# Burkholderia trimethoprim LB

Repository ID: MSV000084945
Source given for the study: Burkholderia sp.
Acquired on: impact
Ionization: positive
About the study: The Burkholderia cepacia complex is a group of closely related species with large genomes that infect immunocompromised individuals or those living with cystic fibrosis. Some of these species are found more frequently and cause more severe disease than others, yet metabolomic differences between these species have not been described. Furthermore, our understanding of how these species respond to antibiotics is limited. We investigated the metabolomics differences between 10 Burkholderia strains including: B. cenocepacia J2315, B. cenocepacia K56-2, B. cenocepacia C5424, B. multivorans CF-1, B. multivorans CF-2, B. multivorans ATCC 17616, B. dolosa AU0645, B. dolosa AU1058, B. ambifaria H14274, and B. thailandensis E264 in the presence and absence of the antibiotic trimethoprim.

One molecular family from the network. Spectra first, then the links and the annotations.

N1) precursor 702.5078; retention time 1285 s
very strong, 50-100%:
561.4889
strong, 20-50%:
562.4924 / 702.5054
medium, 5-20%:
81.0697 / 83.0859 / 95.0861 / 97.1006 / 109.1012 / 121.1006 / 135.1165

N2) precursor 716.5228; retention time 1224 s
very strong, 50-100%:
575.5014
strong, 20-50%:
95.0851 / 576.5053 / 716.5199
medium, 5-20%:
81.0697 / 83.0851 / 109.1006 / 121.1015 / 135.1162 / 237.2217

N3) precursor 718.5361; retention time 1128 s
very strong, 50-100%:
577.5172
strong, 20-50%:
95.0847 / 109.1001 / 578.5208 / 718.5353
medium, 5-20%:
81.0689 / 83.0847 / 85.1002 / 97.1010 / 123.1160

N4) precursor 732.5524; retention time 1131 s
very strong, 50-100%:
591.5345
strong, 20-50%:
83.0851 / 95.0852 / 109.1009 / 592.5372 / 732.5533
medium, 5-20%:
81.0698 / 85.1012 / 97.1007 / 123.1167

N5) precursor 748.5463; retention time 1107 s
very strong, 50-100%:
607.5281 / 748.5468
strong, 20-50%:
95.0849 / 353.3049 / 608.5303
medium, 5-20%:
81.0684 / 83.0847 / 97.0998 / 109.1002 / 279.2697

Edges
N4 = N3 +CH2 (14.0163)
N5 = N4 +O (15.9939)
N3 = N2 +H2 (2.0134)
N2 = N1 +CH2 (14.0150)

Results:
N4: Lipid: PE 35:1 (C40H78NO8P, [M+H]+).
N3: Lipid: PE 34:1 (C39H76NO8P, [M+H]+).
N5: Peaks explained: 607.5281 C38H71O5+, 109.1002 C8H13+, 97.0998 C7H13+, 95.0849 C7H11+, 83.0847 C6H11+. C40H79NO9P+; most likely C40H78NO9P as [M+H]+. No structure assigned. Likely class: Glycerophospholipids.
N2: phosphatidylethanolamine; PE 34:2; C39H74NO8P; [M+H]+.
N1: phosphatidylethanolamine; PE 33:2; C38H72NO8P; [M+H]+.
